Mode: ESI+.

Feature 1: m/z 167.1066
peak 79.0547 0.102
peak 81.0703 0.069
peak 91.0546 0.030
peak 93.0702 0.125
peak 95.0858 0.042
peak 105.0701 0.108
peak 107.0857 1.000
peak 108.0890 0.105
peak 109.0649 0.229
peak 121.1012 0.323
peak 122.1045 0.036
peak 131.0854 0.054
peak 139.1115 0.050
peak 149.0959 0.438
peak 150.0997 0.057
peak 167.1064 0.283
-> The ion is C10H15O2+. (p = 1.00). Eluted at 2.9 min.
Assigned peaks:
  167.1064 precursor
  149.0959 C10H13O+
  139.1115 C9H15O+
  131.0854 C10H11+
  121.1012 C9H13+
  109.0649 C7H9O+
  107.0857 C8H11+
  105.0701 C8H9+
  95.0858 C7H11+
  93.0702 C7H9+
  81.0703 C6H9+
  79.0547 C6H7+

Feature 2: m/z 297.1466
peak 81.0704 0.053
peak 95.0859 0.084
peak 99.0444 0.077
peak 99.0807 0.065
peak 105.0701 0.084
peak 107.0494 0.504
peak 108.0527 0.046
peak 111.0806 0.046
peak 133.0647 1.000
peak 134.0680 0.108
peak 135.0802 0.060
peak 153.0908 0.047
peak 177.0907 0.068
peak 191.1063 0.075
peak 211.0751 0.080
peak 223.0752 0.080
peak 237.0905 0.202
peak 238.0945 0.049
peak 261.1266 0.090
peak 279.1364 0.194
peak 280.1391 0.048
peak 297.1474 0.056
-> The ion is C19H21O3+. (p = 1.00). Eluted at 2.9 min.
Assigned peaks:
  297.1474 precursor
  237.0905 C16H13O2+
  223.0752 C15H11O2+
  211.0751 C14H11O2+
  191.1063 C12H15O2+
  177.0907 C11H13O2+
  153.0908 C9H13O2+
  135.0802 C9H11O+
  133.0647 C9H9O+
  111.0806 C7H11O+
  107.0494 C7H7O+
  105.0701 C8H9+
  99.0807 C6H11O+
  99.0444 C5H7O2+
  95.0859 C7H11+
  81.0704 C6H9+

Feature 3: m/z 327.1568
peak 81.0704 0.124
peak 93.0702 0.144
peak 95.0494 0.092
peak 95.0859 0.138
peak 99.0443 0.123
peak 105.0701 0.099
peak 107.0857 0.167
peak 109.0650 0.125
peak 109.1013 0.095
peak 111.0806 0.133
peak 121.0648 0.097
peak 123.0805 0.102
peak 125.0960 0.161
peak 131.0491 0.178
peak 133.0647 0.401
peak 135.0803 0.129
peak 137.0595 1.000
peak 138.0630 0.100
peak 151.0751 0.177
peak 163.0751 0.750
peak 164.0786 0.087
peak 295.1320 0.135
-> The ion is C20H23O4+. (p = 1.00). Eluted at 3.0 min.
Assigned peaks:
  163.0751 C10H11O2+
  151.0751 C9H11O2+
  137.0595 C8H9O2+
  135.0803 C9H11O+
  133.0647 C9H9O+
  131.0491 C9H7O+
  121.0648 C8H9O+
  111.0806 C7H11O+
  109.1013 C8H13+
  109.0650 C7H9O+
  107.0857 C8H11+
  105.0701 C8H9+
  99.0443 C5H7O2+
  95.0859 C7H11+
  95.0494 C6H7O+
  93.0702 C7H9+
  81.0704 C6H9+
Chance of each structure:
  Secoisolariciresinol, COc1cc(CC(CO)C(CO)Cc2ccc(O)c(OC)c2)ccc1O as [M+H-2H2O]+ 30%
  COc1ccc2c(c1)CC(C1COc3ccc(OC)cc3C1)CO2 as [M+H]+ 3%
  not listed 67%

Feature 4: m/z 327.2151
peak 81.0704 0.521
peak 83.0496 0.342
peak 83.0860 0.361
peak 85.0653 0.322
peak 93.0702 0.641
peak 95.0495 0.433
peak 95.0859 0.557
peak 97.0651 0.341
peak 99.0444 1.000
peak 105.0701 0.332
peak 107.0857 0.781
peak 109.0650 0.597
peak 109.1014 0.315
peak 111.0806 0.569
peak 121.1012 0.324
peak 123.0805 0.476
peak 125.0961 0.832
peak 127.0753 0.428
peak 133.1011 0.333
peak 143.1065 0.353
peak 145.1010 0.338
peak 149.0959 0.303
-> Likely formula C18H30O5 ([M+H]+, ion C18H31O5+). (p = 0.94). Eluted at 3.0 min.
Assigned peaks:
  149.0959 C10H13O+
  145.1010 C11H13+
  143.1065 C8H15O2+
  127.0753 C7H11O2+
  121.1012 C9H13+
  111.0806 C7H11O+
  109.1014 C8H13+
  109.0650 C7H9O+
  107.0857 C8H11+
  105.0701 C8H9+
  99.0444 C5H7O2+
  97.0651 C6H9O+
  95.0859 C7H11+
  95.0495 C6H7O+
  93.0702 C7H9+
  85.0653 C5H9O+
  83.0860 C6H11+
  83.0496 C5H7O+
  81.0704 C6H9+

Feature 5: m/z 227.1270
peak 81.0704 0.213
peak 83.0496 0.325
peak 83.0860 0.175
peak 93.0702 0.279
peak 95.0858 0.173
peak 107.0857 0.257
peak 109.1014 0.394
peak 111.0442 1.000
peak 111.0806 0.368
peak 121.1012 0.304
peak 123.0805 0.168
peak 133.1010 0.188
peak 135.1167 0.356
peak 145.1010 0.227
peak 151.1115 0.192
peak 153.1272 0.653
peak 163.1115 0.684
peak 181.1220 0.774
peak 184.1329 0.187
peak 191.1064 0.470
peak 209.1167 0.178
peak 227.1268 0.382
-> Likely formula C12H18O4 ([M+H]+, ion C12H19O4+). (p = 0.82). Eluted at 3.0 min.
Assigned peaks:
  227.1268 precursor
  209.1167 C12H17O3+
  191.1064 C12H15O2+
  181.1220 C11H17O2+
  163.1115 C11H15O+
  153.1272 C10H17O+
  151.1115 C10H15O+
  145.1010 C11H13+
  135.1167 C10H15+
  121.1012 C9H13+
  111.0806 C7H11O+
  111.0442 C6H7O2+
  109.1014 C8H13+
  107.0857 C8H11+
  95.0858 C7H11+
  93.0702 C7H9+
  83.0860 C6H11+
  83.0496 C5H7O+
  81.0704 C6H9+

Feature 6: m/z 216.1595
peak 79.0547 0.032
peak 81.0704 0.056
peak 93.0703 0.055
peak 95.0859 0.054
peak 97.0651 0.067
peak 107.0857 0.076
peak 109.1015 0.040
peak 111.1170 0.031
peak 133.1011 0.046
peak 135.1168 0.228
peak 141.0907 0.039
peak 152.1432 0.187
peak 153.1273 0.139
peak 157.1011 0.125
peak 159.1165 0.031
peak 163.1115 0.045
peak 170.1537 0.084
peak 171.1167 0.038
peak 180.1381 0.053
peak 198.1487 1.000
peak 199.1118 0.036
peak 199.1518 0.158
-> Likely formula C11H21NO3 ([M+H]+, ion C11H22NO3+). (p = 0.97). Eluted at 3.1 min.
Assigned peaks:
  198.1487 C11H20NO2+
  180.1381 C11H18NO+
  170.1537 C10H20NO+
  163.1115 C11H15O+
  153.1273 C10H17O+
  152.1432 C10H18N+
  135.1168 C10H15+
  109.1015 C8H13+
  107.0857 C8H11+
  97.0651 C6H9O+
  95.0859 C7H11+
  93.0703 C7H9+
  81.0704 C6H9+
Chance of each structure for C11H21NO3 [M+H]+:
  11-amino-11-oxoundecanoic acid, NC(=O)CCCCCCCCCC(=O)O (in silico) 19%
  11-amino-2-oxoundecanoic acid, NCCCCCCCCCC(=O)C(=O)O 3%
  not listed 78%

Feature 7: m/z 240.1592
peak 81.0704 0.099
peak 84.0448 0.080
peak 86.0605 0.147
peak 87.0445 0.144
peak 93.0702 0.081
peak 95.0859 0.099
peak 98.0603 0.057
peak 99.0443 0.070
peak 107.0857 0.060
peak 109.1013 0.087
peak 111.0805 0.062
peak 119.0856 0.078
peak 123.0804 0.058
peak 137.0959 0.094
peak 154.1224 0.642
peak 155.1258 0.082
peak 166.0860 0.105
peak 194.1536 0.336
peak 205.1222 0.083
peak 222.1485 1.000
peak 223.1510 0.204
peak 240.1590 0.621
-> The ion is C13H22NO3+. (p = 1.00). Eluted at 3.1 min.
Assigned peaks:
  240.1590 precursor
  222.1485 C13H20NO2+
  205.1222 C13H17O2+
  194.1536 C12H20NO+
  166.0860 C9H12NO2+
  154.1224 C9H16NO+
  137.0959 C9H13O+
  119.0856 C9H11+
  111.0805 C7H11O+
  109.1013 C8H13+
  107.0857 C8H11+
  99.0443 C5H7O2+
  98.0603 C5H8NO+
  95.0859 C7H11+
  93.0702 C7H9+
  87.0445 C4H7O2+
  86.0605 C4H8NO+
  84.0448 C4H6NO+
  81.0704 C6H9+

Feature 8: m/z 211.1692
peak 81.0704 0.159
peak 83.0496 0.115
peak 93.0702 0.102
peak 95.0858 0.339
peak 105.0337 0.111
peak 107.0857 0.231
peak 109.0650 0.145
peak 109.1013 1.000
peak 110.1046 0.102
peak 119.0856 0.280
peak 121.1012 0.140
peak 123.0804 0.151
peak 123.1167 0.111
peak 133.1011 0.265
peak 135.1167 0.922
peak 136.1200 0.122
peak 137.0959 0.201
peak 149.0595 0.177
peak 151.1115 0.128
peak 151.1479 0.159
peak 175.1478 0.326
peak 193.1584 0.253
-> The ion is C13H23O2+. (p = 1.00). Eluted at 3.2 min.
Assigned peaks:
  193.1584 C13H21O+
  175.1478 C13H19+
  151.1479 C11H19+
  151.1115 C10H15O+
  137.0959 C9H13O+
  135.1167 C10H15+
  123.1167 C9H15+
  121.1012 C9H13+
  109.1013 C8H13+
  109.0650 C7H9O+
  107.0857 C8H11+
  95.0858 C7H11+
  93.0702 C7H9+
  83.0496 C5H7O+
  81.0704 C6H9+

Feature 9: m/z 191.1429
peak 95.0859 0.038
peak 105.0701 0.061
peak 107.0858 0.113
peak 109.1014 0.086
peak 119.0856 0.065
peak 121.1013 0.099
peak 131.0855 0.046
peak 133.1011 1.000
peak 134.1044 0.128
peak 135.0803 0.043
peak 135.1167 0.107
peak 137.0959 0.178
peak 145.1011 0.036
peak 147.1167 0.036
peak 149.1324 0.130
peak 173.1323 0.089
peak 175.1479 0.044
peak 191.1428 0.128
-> The ion is C13H19O+. (p = 1.00). Eluted at 3.2 min.
Assigned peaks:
  191.1428 precursor
  173.1323 C13H17+
  149.1324 C11H17+
  137.0959 C9H13O+
  135.1167 C10H15+
  135.0803 C9H11O+
  131.0855 C10H11+
  121.1013 C9H13+
  119.0856 C9H11+
  109.1014 C8H13+
  107.0858 C8H11+
  105.0701 C8H9+

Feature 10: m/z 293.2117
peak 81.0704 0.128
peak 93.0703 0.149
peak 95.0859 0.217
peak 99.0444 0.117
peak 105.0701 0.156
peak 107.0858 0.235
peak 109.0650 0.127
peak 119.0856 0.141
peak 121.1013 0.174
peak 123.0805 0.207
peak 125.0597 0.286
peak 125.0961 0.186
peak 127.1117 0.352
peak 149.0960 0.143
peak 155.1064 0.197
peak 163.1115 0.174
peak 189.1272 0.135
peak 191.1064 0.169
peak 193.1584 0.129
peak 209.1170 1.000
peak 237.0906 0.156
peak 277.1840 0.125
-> The ion is C18H29O3+. (p = 0.99). Eluted at 3.4 min.
Assigned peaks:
  209.1170 C12H17O3+
  193.1584 C13H21O+
  191.1064 C12H15O2+
  189.1272 C13H17O+
  163.1115 C11H15O+
  155.1064 C9H15O2+
  149.0960 C10H13O+
  127.1117 C8H15O+
  125.0597 C7H9O2+
  121.1013 C9H13+
  119.0856 C9H11+
  109.0650 C7H9O+
  107.0858 C8H11+
  105.0701 C8H9+
  99.0444 C5H7O2+
  95.0859 C7H11+
  93.0703 C7H9+
  81.0704 C6H9+

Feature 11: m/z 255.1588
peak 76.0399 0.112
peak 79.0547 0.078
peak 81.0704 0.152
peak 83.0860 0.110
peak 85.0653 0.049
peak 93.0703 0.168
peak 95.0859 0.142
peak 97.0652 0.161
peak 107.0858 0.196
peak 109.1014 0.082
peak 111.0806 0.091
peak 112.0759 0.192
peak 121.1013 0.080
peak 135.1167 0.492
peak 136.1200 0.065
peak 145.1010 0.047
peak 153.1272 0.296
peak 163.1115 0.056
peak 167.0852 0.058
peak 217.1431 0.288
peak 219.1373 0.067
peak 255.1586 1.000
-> The ion is C14H23O4+. (p = 0.97). Eluted at 3.4 min.
Assigned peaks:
  255.1586 precursor
  217.1431 C11H21O4+
  167.0852 C13H11+
  163.1115 C11H15O+
  153.1272 C10H17O+
  145.1010 C11H13+
  135.1167 C10H15+
  121.1013 C9H13+
  111.0806 C7H11O+
  109.1014 C8H13+
  107.0858 C8H11+
  97.0652 C6H9O+
  95.0859 C7H11+
  93.0703 C7H9+
  85.0653 C5H9O+
  83.0860 C6H11+
  81.0704 C6H9+
  79.0547 C6H7+

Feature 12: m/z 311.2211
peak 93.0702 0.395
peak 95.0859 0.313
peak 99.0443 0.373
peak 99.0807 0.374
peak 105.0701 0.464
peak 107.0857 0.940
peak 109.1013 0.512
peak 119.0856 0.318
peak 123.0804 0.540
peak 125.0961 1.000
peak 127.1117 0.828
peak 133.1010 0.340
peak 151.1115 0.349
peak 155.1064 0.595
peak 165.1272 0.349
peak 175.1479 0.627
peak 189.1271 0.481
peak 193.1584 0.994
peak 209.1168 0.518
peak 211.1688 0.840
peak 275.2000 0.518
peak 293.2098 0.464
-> The ion is C18H31O4+. (p = 1.00). Eluted at 3.4 min.
Assigned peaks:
  275.2000 C18H27O2+
  211.1688 C13H23O2+
  209.1168 C12H17O3+
  193.1584 C13H21O+
  175.1479 C13H19+
  165.1272 C11H17O+
  155.1064 C9H15O2+
  151.1115 C10H15O+
  127.1117 C8H15O+
  119.0856 C9H11+
  109.1013 C8H13+
  107.0857 C8H11+
  105.0701 C8H9+
  99.0807 C6H11O+
  99.0443 C5H7O2+
  95.0859 C7H11+
  93.0702 C7H9+

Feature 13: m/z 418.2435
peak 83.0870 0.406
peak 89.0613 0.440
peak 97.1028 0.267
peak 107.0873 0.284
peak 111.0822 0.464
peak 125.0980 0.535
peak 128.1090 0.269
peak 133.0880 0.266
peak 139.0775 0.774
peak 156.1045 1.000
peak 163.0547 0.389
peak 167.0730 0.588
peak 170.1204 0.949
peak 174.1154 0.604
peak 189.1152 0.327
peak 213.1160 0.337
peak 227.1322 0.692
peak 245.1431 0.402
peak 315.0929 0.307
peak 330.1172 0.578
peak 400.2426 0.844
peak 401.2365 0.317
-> Unknown. Eluted at 3.4 min.

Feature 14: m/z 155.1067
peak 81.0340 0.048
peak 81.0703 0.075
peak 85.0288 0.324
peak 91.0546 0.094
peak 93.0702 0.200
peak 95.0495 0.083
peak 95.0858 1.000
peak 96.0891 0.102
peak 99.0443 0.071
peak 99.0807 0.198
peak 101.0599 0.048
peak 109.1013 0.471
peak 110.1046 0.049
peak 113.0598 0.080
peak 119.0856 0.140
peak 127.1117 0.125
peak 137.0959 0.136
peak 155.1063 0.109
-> The ion is C9H15O2+. (p = 1.00). Eluted at 3.5 min.
Assigned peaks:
  155.1063 precursor
  137.0959 C9H13O+
  127.1117 C8H15O+
  119.0856 C9H11+
  113.0598 C6H9O2+
  109.1013 C8H13+
  101.0599 C5H9O2+
  99.0807 C6H11O+
  99.0443 C5H7O2+
  95.0858 C7H11+
  95.0495 C6H7O+
  93.0702 C7H9+
  91.0546 C7H7+
  85.0288 C4H5O2+
  81.0703 C6H9+
  81.0340 C5H5O+

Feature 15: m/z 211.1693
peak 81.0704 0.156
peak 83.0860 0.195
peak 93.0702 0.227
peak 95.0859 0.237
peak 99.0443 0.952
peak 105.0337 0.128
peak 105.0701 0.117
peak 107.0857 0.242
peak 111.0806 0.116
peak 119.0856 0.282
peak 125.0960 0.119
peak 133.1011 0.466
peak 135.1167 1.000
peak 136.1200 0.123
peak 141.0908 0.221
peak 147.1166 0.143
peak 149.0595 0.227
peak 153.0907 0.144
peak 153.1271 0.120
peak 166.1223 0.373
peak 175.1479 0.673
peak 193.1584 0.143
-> Likely formula C13H22O2 ([M+H]+, ion C13H23O2+). (p = 0.96). Eluted at 3.6 min.
Assigned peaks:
  193.1584 C13H21O+
  175.1479 C13H19+
  153.1271 C10H17O+
  153.0907 C9H13O2+
  147.1166 C11H15+
  141.0908 C8H13O2+
  135.1167 C10H15+
  111.0806 C7H11O+
  107.0857 C8H11+
  105.0701 C8H9+
  99.0443 C5H7O2+
  95.0859 C7H11+
  93.0702 C7H9+
  83.0860 C6H11+
  81.0704 C6H9+

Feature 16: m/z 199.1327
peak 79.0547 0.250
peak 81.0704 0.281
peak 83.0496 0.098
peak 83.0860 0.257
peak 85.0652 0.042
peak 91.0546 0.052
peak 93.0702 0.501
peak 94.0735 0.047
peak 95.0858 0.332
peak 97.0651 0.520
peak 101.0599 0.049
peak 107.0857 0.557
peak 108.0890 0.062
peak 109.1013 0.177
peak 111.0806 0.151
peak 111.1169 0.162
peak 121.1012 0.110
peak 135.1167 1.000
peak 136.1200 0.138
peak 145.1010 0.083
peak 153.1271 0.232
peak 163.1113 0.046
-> The ion is C11H19O3+. (p = 1.00). Eluted at 3.6 min.
Assigned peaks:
  163.1113 C11H15O+
  153.1271 C10H17O+
  145.1010 C11H13+
  135.1167 C10H15+
  121.1012 C9H13+
  111.1169 C8H15+
  111.0806 C7H11O+
  109.1013 C8H13+
  107.0857 C8H11+
  101.0599 C5H9O2+
  97.0651 C6H9O+
  95.0858 C7H11+
  93.0702 C7H9+
  91.0546 C7H7+
  85.0652 C5H9O+
  83.0860 C6H11+
  83.0496 C5H7O+
  81.0704 C6H9+
  79.0547 C6H7+

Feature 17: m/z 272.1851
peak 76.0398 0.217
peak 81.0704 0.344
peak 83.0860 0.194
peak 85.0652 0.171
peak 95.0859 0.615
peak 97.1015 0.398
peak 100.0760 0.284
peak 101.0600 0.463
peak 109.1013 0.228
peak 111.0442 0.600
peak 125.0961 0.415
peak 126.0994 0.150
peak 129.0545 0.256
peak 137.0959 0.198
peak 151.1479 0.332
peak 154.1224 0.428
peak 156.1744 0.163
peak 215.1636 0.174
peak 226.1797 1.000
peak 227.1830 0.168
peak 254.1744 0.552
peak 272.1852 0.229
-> Likely formula C14H25NO4 ([M+H]+, ion C14H26NO4+). (p = 0.92). Eluted at 3.6 min.
Assigned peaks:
  272.1852 precursor
  254.1744 C14H24NO3+
  226.1797 C13H24NO2+
  215.1636 C12H23O3+
  156.1744 C10H22N+
  154.1224 C9H16NO+
  151.1479 C11H19+
  137.0959 C9H13O+
  129.0545 C6H9O3+
  111.0442 C6H7O2+
  109.1013 C8H13+
  101.0600 C5H9O2+
  100.0760 C5H10NO+
  97.1015 C7H13+
  95.0859 C7H11+
  85.0652 C5H9O+
  83.0860 C6H11+
  81.0704 C6H9+
  76.0398 C2H6NO2+
Chance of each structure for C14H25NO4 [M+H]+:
  CCCC(=O)CCCCCCCC(=O)NCC(=O)O (in silico) 13%
  CC(=O)CCCCCCCCCC(=O)NCC(=O)O (in silico) 3%
  not listed 84%

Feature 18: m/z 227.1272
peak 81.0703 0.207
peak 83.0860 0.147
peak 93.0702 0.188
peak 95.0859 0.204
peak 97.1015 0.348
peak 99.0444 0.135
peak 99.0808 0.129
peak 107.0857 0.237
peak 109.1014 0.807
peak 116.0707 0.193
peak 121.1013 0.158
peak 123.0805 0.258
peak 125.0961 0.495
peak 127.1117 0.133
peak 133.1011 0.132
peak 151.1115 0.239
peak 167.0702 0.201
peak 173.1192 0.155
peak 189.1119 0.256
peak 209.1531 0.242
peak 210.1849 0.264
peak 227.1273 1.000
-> The ion is C12H19O4+. (p = 0.99). Eluted at 3.6 min.
Assigned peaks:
  227.1273 precursor
  189.1119 C9H17O4+
  167.0702 C9H11O3+
  151.1115 C10H15O+
  127.1117 C8H15O+
  121.1013 C9H13+
  109.1014 C8H13+
  107.0857 C8H11+
  99.0808 C6H11O+
  99.0444 C5H7O2+
  97.1015 C7H13+
  95.0859 C7H11+
  93.0702 C7H9+
  83.0860 C6H11+
  81.0703 C6H9+

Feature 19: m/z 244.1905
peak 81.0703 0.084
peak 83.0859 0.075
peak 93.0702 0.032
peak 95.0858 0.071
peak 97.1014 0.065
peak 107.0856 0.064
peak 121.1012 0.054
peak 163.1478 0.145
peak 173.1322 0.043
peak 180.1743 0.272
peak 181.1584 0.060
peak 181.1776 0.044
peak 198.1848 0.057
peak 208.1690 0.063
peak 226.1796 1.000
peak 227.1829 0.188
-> Likely formula C13H25NO3 ([M+H]+, ion C13H26NO3+). (p = 0.97). Eluted at 3.7 min.
Assigned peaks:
  226.1796 C13H24NO2+
  208.1690 C13H22NO+
  198.1848 C12H24NO+
  181.1584 C12H21O+
  180.1743 C12H22N+
  173.1322 C13H17+
  163.1478 C12H19+
  121.1012 C9H13+
  107.0856 C8H11+
  97.1014 C7H13+
  95.0858 C7H11+
  83.0859 C6H11+
  81.0703 C6H9+
Chance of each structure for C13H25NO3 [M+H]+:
  13-amino-13-oxotridecanoic acid, NC(=O)CCCCCCCCCCCC(=O)O (in silico) 21%
  not listed 79%

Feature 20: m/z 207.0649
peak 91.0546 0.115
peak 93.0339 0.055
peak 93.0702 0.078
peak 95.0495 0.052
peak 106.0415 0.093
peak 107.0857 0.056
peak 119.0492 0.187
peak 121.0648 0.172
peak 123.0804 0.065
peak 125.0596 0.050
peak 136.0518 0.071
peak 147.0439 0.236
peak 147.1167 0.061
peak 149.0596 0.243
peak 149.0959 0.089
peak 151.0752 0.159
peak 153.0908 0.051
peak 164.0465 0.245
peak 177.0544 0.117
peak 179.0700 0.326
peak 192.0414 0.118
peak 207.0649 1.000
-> The ion is C11H11O4+. (p = 1.00). Eluted at 3.8 min.
Assigned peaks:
  207.0649 precursor
  192.0414 C10H8O4+•
  179.0700 C10H11O3+
  177.0544 C10H9O3+
  164.0465 C9H8O3+•
  151.0752 C9H11O2+
  149.0596 C9H9O2+
  147.0439 C9H7O2+
  136.0518 C8H8O2+•
  125.0596 C7H9O2+
  121.0648 C8H9O+
  119.0492 C8H7O+
  107.0857 C8H11+
  106.0415 C7H6O+•
  95.0495 C6H7O+
  93.0702 C7H9+
  93.0339 C6H5O+
  91.0546 C7H7+

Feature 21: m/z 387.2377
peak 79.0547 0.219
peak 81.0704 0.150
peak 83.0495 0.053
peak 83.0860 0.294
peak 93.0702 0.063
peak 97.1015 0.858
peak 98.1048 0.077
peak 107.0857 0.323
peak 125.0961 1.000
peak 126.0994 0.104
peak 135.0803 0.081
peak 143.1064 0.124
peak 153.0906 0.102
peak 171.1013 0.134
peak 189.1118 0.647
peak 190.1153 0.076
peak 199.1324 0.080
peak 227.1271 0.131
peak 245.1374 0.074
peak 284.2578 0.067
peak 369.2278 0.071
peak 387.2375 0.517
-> The ion is C20H35O7+. (p = 0.97). Eluted at 3.8 min.
Assigned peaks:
  387.2375 precursor
  369.2278 C20H33O6+
  227.1271 C12H19O4+
  199.1324 C11H19O3+
  189.1118 C9H17O4+
  171.1013 C9H15O3+
  153.0906 C9H13O2+
  143.1064 C8H15O2+
  135.0803 C9H11O+
  107.0857 C8H11+
  97.1015 C7H13+
  93.0702 C7H9+
  83.0860 C6H11+
  83.0495 C5H7O+
  81.0704 C6H9+
  79.0547 C6H7+

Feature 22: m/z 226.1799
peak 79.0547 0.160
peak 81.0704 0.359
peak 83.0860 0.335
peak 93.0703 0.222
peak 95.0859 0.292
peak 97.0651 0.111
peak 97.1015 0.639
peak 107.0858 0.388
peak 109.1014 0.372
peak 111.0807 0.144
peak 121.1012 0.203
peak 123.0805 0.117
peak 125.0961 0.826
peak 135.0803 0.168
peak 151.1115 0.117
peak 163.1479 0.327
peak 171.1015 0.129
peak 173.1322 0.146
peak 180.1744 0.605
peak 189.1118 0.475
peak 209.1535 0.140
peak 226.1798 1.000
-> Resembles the [M+H-H2O]+ spectrum of Brassylic acid (O=C(O)CCCCCCCCCCCC(=O)O, m/z 227.1642); the precursor differs by +HN -O. 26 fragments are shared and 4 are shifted. That gives C13H24NO2+. The formula is firmer than the structure. Eluted at 3.8 min.
Assigned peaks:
  226.1798 precursor
  209.1535 C13H21O2+
  180.1744 C12H22N+
  173.1322 C13H17+
  163.1479 C12H19+
  121.1012 C9H13+
  111.0807 C7H11O+
  109.1014 C8H13+
  107.0858 C8H11+
  97.1015 C7H13+
  97.0651 C6H9O+
  95.0859 C7H11+
  93.0703 C7H9+
  83.0860 C6H11+
  81.0704 C6H9+
  79.0547 C6H7+

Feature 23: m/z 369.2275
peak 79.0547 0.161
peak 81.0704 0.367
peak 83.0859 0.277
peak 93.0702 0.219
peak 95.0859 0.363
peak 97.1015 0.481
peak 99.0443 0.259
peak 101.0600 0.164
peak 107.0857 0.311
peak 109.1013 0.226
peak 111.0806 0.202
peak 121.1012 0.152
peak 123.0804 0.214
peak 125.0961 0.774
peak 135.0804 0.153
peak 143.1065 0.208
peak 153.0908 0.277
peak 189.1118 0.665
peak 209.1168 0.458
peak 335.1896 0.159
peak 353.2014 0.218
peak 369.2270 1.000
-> The ion is C20H33O6+. (p = 1.00). Eluted at 3.8 min.
Assigned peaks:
  369.2270 precursor
  209.1168 C12H17O3+
  189.1118 C9H17O4+
  153.0908 C9H13O2+
  143.1065 C8H15O2+
  135.0804 C9H11O+
  121.1012 C9H13+
  111.0806 C7H11O+
  109.1013 C8H13+
  107.0857 C8H11+
  101.0600 C5H9O2+
  99.0443 C5H7O2+
  97.1015 C7H13+
  95.0859 C7H11+
  93.0702 C7H9+
  83.0859 C6H11+
  81.0704 C6H9+
  79.0547 C6H7+

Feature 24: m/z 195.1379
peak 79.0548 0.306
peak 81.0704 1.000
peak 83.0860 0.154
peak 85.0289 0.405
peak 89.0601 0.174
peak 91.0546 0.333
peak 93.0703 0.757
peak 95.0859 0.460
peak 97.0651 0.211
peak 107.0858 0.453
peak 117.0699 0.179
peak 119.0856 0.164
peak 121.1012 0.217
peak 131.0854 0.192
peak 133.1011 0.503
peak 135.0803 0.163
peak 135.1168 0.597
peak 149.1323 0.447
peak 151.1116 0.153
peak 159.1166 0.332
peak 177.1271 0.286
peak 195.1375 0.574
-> The ion is C12H19O2+. (p = 1.00). Eluted at 3.9 min.
Assigned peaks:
  195.1375 precursor
  177.1271 C12H17O+
  159.1166 C12H15+
  151.1116 C10H15O+
  149.1323 C11H17+
  135.1168 C10H15+
  135.0803 C9H11O+
  131.0854 C10H11+
  121.1012 C9H13+
  119.0856 C9H11+
  117.0699 C9H9+
  107.0858 C8H11+
  97.0651 C6H9O+
  95.0859 C7H11+
  93.0703 C7H9+
  91.0546 C7H7+
  85.0289 C4H5O2+
  83.0860 C6H11+
  81.0704 C6H9+
  79.0548 C6H7+

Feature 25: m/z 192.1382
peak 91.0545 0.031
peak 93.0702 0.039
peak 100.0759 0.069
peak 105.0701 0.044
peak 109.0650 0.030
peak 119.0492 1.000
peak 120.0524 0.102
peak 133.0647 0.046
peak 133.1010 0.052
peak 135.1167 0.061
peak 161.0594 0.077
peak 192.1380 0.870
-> The ion is C12H18NO+. (p = 1.00). Eluted at 3.9 min.
Assigned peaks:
  192.1380 precursor
  135.1167 C10H15+
  133.0647 C9H9O+
  119.0492 C8H7O+
  105.0701 C8H9+
  100.0759 C5H10NO+

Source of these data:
Source given for the study: environmental samples
Acquired on: Q Exactive
Setting: roommates apartment
Extract: 50% ethanol swab
Material: surface swab
Study: MS Human Habitat Group 4
Repository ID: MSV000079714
